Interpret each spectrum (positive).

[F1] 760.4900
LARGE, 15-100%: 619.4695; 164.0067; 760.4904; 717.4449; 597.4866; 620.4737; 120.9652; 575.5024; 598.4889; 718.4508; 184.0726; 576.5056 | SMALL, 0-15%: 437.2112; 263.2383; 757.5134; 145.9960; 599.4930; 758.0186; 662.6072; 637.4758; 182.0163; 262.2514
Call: The ion is C41H72NNaO8P+. Observed at 614 s.
Peak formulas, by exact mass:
  m/z 145.9960 C2H6NNaO3P+
  m/z 164.0067 C2H8NNaO4P+
  m/z 182.0163 C2H10NNaO5P+
  m/z 262.2514 C18H32N+
  m/z 717.4449 C39H67NaO8P+ loss of C2H5N
  m/z 760.4904 C41H72NNaO8P+ (precursor)

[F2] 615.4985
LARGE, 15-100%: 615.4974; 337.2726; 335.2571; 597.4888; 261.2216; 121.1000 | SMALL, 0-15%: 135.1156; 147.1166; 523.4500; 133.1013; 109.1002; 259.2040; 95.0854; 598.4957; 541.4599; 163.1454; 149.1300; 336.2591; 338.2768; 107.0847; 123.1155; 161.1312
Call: Ion formula probably C39H67O5+. Observed at 628 s.
Peak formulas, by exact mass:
  m/z 95.0854 C7H11+
  m/z 107.0847 C8H11+
  m/z 109.1002 C8H13+
  m/z 121.1000 C9H13+
  m/z 123.1155 C9H15+
  m/z 133.1013 C10H13+
  m/z 135.1156 C10H15+
  m/z 147.1166 C11H15+
  m/z 161.1312 C12H17+
  m/z 259.2040 C18H27O+
  m/z 261.2216 C18H29O+
  m/z 335.2571 C21H35O3+
  m/z 337.2726 C21H37O3+
  m/z 523.4500 C36H59O2+ loss of C3H8O3
  m/z 541.4599 C36H61O3+ loss of C3H6O2
  m/z 597.4888 C39H65O4+ loss of H2O
  m/z 615.4974 C39H67O5+ (precursor)

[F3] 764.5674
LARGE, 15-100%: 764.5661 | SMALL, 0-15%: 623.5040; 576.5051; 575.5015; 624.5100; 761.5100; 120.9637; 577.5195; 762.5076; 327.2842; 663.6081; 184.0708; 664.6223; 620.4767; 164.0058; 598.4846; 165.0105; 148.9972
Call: [M+Na]+ of HexCer 36:2;O3, C42H79NO9. This ion alone may not settle the call. Observed at 629 s.
Peak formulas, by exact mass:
  m/z 327.2842 C20H39O3+
  m/z 577.5195 C37H69O4+ loss of C5H10NNaO5
  m/z 620.4767 C35H67NNaO6+ loss of C7H12O3
  m/z 764.5661 C42H79NNaO9+ (precursor)

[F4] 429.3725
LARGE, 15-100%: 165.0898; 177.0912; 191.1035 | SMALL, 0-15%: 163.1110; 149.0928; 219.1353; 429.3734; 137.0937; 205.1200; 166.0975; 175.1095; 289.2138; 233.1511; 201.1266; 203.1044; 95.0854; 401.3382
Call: The ion is C29H49O2+. Observed at 629 s.
Peak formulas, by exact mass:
  m/z 95.0854 C7H11+
  m/z 137.0937 C9H13O+
  m/z 163.1110 C11H15O+
  m/z 165.0898 C10H13O2+
  m/z 175.1095 C12H15O+
  m/z 177.0912 C11H13O2+
  m/z 201.1266 C14H17O+
  m/z 203.1044 C13H15O2+
  m/z 205.1200 C13H17O2+
  m/z 219.1353 C14H19O2+
  m/z 233.1511 C15H21O2+ loss of C14H28
  m/z 289.2138 C19H29O2+ loss of C10H20
  m/z 429.3734 C29H49O2+ (precursor)
Possible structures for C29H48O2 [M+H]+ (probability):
  Cc1c(C)c2c(c(C)c1O)CCC(C)(C=CCC(C)CCCC(C)CCCC(C)C)O2 26%
  not listed 74%

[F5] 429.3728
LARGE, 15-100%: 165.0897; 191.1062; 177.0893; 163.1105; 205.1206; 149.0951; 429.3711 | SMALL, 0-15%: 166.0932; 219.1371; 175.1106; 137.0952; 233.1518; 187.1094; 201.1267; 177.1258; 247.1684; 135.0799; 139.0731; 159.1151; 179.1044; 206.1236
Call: The ion is C29H49O2+. Observed at 631 s.
Peak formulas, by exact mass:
  m/z 137.0952 C9H13O+
  m/z 149.0951 C10H13O+
  m/z 163.1105 C11H15O+
  m/z 165.0897 C10H13O2+
  m/z 175.1106 C12H15O+
  m/z 177.0893 C11H13O2+
  m/z 187.1094 C13H15O+
  m/z 191.1062 C12H15O2+
  m/z 205.1206 C13H17O2+
  m/z 219.1371 C14H19O2+
  m/z 233.1518 C15H21O2+ loss of C14H28
  m/z 429.3711 C29H49O2+ (precursor)

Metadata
Source given for the study: food metagenome
Mass spectrometer: maXis
Preparation in this study: Food samples extracted following Global FoodOmics protocol; analysed by untargeted LC-MS/MS on a maXis qTOF instrument; injection volume and dilution vary.
Material: lime flesh
Method: dilution 1x
Title: GFOP - subsets - Qemistree
